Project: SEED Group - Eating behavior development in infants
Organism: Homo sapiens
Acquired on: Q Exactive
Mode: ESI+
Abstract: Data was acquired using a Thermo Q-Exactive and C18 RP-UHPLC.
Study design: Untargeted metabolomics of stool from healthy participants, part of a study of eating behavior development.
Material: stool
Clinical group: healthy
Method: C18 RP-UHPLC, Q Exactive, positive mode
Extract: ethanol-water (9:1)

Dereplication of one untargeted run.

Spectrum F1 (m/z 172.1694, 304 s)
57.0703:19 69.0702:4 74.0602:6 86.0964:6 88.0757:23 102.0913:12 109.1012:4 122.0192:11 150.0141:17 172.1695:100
Likely formula C10H21NO ([M+H]+, ion C10H22NO+).
Fragment ions: 57.0703: C4H9+ | 69.0702: C5H9+ | 74.0602: C3H8NO+ loss of C7H14 | 86.0964: C5H12N+ loss of C5H10O | 88.0757: C4H10NO+ loss of C6H12 | 102.0913: C5H12NO+ loss of C5H10 | 109.1012: C8H13+ loss of C2H9NO | 172.1695: C10H22NO+ precursor

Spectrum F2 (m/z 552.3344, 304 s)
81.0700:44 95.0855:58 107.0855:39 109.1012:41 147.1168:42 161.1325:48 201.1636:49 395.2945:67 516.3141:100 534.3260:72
Ion formula C30H50NO6S+; adduct and structure open. Class: Steroids and steroid derivatives.
Fragment ions: 81.0700: C6H9+ | 95.0855: C7H11+ | 107.0855: C8H11+ | 109.1012: C8H13+ | 147.1168: C11H15+ | 161.1325: C12H17+ | 201.1636: C15H21+ | 395.2945: C27H39O2+ | 516.3141: C30H46NO4S+ loss of 2 H2O | 534.3260: C30H48NO5S+ loss of H2O

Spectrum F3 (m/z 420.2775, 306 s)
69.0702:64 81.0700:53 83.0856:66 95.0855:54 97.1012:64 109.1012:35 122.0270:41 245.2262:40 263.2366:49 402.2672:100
Likely formula C21H41NO5S ([M+H]+, ion C21H42NO5S+).
Fragment ions: 69.0702: C5H9+ | 81.0700: C6H9+ | 83.0856: C6H11+ | 95.0855: C7H11+ | 97.1012: C7H13+ | 109.1012: C8H13+ | 122.0270: C3H8NO2S+ | 245.2262: C18H29+ | 263.2366: C18H31O+ | 402.2672: C21H40NO4S+ loss of H2O

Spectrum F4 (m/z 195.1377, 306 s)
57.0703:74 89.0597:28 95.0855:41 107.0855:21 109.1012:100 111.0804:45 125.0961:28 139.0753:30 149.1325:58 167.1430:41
Ion formula C12H19O2+; adduct and structure open.
Fragment ions: 57.0703: C4H9+ | 95.0855: C7H11+ | 107.0855: C8H11+ loss of C4H8O2 | 109.1012: C8H13+ loss of C4H6O2 | 111.0804: C7H11O+ loss of C5H8O | 125.0961: C8H13O+ loss of C4H6O | 139.0753: C8H11O2+ loss of C4H8 | 149.1325: C11H17+ loss of CH2O2 | 167.1430: C11H19O+ loss of CO

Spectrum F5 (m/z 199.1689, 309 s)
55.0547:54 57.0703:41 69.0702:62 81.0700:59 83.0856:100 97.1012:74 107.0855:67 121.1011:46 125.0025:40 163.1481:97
Ion formula C12H23O2+; adduct and structure open.
Fragment ions: 55.0547: C4H7+ | 57.0703: C4H9+ | 69.0702: C5H9+ | 81.0700: C6H9+ | 83.0856: C6H11+ | 97.1012: C7H13+ | 107.0855: C8H11+ loss of C4H12O2 | 121.1011: C9H13+ loss of C3H10O2 | 163.1481: C12H19+ loss of 2 H2O
Possible structures (probability): 5-Dodecanolide, CCCCCCCC1CCCC(=O)O1 as [M+H]+: 0.09 | 3-hydroxylauric acid, CCCCCCCCCC(O)CC(=O)O as [M+H-H2O]+: 0.06 | 12-Hydroxy lauric acid, O=C(O)CCCCCCCCCCCO as [M+H-H2O]+: 0.04 | not listed: 0.81

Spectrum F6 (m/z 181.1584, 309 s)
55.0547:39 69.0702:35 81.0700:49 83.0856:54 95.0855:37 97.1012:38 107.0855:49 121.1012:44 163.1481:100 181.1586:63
Ion formula C12H21O+; adduct and structure open.
Fragment ions: 55.0547: C4H7+ | 69.0702: C5H9+ | 81.0700: C6H9+ | 83.0856: C6H11+ loss of C6H10O | 95.0855: C7H11+ loss of C5H10O | 97.1012: C7H13+ loss of C5H8O | 107.0855: C8H11+ loss of C4H10O | 121.1012: C9H13+ loss of C3H8O | 163.1481: C12H19+ loss of H2O | 181.1586: C12H21O+ precursor

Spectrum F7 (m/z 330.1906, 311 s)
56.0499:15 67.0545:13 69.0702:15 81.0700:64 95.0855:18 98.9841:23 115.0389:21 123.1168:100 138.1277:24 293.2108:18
Likely formula C16H27NO6 ([M+H]+, ion C16H28NO6+). Class: Fatty Acyls.
Fragment ions: 56.0499: C3H6N+ | 67.0545: C5H7+ | 69.0702: C5H9+ | 81.0700: C6H9+ | 95.0855: C7H11+ | 115.0389: C5H7O3+ | 123.1168: C9H15+ | 138.1277: C9H16N+

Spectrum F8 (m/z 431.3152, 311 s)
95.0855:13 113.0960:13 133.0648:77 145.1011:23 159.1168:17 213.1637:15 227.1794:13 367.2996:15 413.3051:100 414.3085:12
Ion formula C27H43O4+; adduct and structure open. Class: Steroids and steroid derivatives.
Fragment ions: 95.0855: C7H11+ | 113.0960: C7H13O+ | 133.0648: C9H9O+ | 145.1011: C11H13+ | 159.1168: C12H15+ | 213.1637: C16H21+ | 227.1794: C17H23+ | 367.2996: C26H39O+ loss of CH2O2 + H2O | 413.3051: C27H41O3+ loss of H2O

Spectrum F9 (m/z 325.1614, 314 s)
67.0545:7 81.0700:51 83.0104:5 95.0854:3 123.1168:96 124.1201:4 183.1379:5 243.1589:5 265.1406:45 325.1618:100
Likely formula C15H26O6 ([M+Na]+, ion C15H26NaO6+). Class: Carboxylic acids and derivatives.
Fragment ions: 67.0545: C5H7+ | 81.0700: C6H9+ | 83.0104: C2H4NaO2+ | 123.1168: C9H15+ | 183.1379: C11H19O2+ | 243.1589: C13H23O4+ loss of C2H3NaO2 | 265.1406: C13H22NaO4+ loss of C2H4O2 | 325.1618: C15H26NaO6+ precursor
Possible structures for C15H26O6 [M+Na]+ (probability): (3,6-diacetyloxy-2,4-dimethylheptyl) acetate, CC(=O)OCC(C)C(OC(C)=O)C(C)CC(C)OC(C)=O: 0.05 | [(3R,4S,6R)-4,6-diacetyloxy-7-methyloctan-3-yl] acetate, CCC(OC(C)=O)C(CC(OC(C)=O)C(C)C)OC(C)=O: 0.04 | CCCCCC(OC(C)=O)C(CCOC(C)=O)OC(C)=O (in silico): 0.03 | not listed: 0.88

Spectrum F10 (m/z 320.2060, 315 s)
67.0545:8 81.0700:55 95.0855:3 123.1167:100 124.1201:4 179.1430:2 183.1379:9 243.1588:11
Ion formula C15H30NO6+; adduct and structure open.
Fragment ions: 67.0545: C5H7+ | 81.0700: C6H9+ | 123.1167: C9H15+ | 183.1379: C11H19O2+ | 243.1588: C13H23O4+ loss of C2H7NO2

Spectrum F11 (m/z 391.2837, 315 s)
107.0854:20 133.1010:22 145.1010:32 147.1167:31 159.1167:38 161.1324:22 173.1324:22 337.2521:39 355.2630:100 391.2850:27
Likely formula C24H38O4 ([M+H]+, ion C24H39O4+).
Fragment ions: 107.0854: C8H11+ | 133.1010: C10H13+ | 145.1010: C11H13+ | 147.1167: C11H15+ | 159.1167: C12H15+ | 161.1324: C12H17+ | 173.1324: C13H17+ | 337.2521: C24H33O+ loss of 3 H2O | 355.2630: C24H35O2+ loss of 2 H2O | 391.2850: C24H39O4+ precursor
Possible structures for C24H38O4 [M+H]+ (probability): 3beta,6beta-Dihydroxychol-4-en-24-oic Acid, CC(CCC(=O)O)C1CCC2C3CC(O)C4=CC(O)CCC4(C)C3CCC12C: 0.06 | 3beta,7beta-Dihydroxychol-5-en-24-oic Acid, CC(CCC(=O)O)C1CCC2C3C(O)C=C4CC(O)CCC4(C)C3CCC12C: 0.06 | not listed: 0.88

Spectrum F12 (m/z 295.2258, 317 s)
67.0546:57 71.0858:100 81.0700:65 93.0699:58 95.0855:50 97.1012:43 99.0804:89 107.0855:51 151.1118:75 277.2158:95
Ion formula C18H31O3+; adduct and structure open.
Fragment ions: 67.0546: C5H7+ | 71.0858: C5H11+ | 81.0700: C6H9+ | 93.0699: C7H9+ | 95.0855: C7H11+ | 97.1012: C7H13+ | 99.0804: C6H11O+ | 107.0855: C8H11+ | 151.1118: C10H15O+ | 277.2158: C18H29O2+ loss of H2O

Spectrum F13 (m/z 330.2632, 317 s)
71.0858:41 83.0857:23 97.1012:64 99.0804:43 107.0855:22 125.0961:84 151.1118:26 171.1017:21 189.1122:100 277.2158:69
Ion formula C18H36NO4+; adduct and structure open. Class: Fatty Acyls.
Fragment ions: 71.0858: C5H11+ | 83.0857: C6H11+ | 97.1012: C7H13+ | 99.0804: C6H11O+ | 107.0855: C8H11+ | 125.0961: C8H13O+ | 151.1118: C10H15O+ | 171.1017: C9H15O3+ | 189.1122: C9H17O4+ | 277.2158: C18H29O2+ loss of 2 H2O + NH3

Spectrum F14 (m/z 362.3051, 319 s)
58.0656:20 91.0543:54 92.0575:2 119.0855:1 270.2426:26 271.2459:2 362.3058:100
Ion formula C23H40NO2+; adduct and structure open.
Fragment ions: 58.0656: C3H8N+ | 91.0543: C7H7+ | 270.2426: C16H32NO2+ loss of C7H8 | 362.3058: C23H40NO2+ precursor

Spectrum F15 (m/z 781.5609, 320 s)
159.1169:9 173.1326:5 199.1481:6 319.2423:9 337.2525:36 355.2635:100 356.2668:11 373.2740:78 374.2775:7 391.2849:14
Ion formula C48H77O8+; adduct and structure open. Class: Steroids and steroid derivatives.
Fragment ions: 159.1169: C12H15+ | 173.1326: C13H17+ | 199.1481: C15H19+ | 319.2423: C24H31+ | 337.2525: C24H33O+ | 355.2635: C24H35O2+ | 373.2740: C24H37O3+ | 391.2849: C24H39O4+

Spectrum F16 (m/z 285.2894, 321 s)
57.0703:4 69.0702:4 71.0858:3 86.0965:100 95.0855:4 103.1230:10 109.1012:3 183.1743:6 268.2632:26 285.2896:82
Ion formula C17H37N2O+; adduct and structure open.
Fragment ions: 86.0965: C5H12N+ | 95.0855: C7H11+ | 103.1230: C5H15N2+ | 183.1743: C12H23O+ | 268.2632: C17H34NO+ loss of NH3 | 285.2896: C17H37N2O+ precursor

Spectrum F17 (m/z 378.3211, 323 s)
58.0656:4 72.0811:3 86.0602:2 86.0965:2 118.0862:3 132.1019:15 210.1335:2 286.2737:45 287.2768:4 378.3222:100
Ion formula C20H44NO5+; adduct and structure open.
Fragment ions: 58.0656: C3H8N+ | 72.0811: C4H10N+ | 86.0602: C4H8NO+ | 118.0862: C5H12NO2+ | 132.1019: C6H14NO2+ | 210.1335: C8H20NO5+ | 286.2737: C17H36NO2+ loss of C3H8O3 | 378.3222: C20H44NO5+ precursor

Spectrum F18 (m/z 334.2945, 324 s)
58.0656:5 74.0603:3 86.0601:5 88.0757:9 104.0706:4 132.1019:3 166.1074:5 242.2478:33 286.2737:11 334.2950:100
Ion formula C18H40NO4+; adduct and structure open. Class: Organonitrogen compounds.
Fragment ions: 58.0656: C3H8N+ | 74.0603: C3H8NO+ | 86.0601: C4H8NO+ | 88.0757: C4H10NO+ | 104.0706: C4H10NO2+ | 132.1019: C6H14NO2+ | 166.1074: C6H16NO4+ | 242.2478: C15H32NO+ loss of C3H8O3 | 286.2737: C17H36NO2+ loss of CH4O2 | 334.2950: C18H40NO4+ precursor

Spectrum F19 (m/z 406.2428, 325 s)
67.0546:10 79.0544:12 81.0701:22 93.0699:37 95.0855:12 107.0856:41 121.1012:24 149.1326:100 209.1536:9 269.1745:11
Likely formula C19H32O8 ([M+NH4]+, ion C19H36NO8+). Class: Carboxylic acids and derivatives.
Fragment ions: 67.0546: C5H7+ | 79.0544: C6H7+ | 81.0701: C6H9+ | 93.0699: C7H9+ | 95.0855: C7H11+ | 107.0856: C8H11+ | 121.1012: C9H13+ | 149.1326: C11H17+ | 209.1536: C13H21O2+ | 269.1745: C15H25O4+

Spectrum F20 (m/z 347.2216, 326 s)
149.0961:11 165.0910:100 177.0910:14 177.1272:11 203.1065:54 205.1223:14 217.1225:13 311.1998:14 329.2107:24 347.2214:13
Ion formula C21H31O4+; adduct and structure open.
Fragment ions: 149.0961: C10H13O+ | 165.0910: C10H13O2+ | 177.0910: C11H13O2+ | 177.1272: C12H17O+ | 203.1065: C13H15O2+ | 205.1223: C13H17O2+ | 217.1225: C14H17O2+ | 311.1998: C21H27O2+ loss of 2 H2O | 329.2107: C21H29O3+ loss of H2O | 347.2214: C21H31O4+ precursor
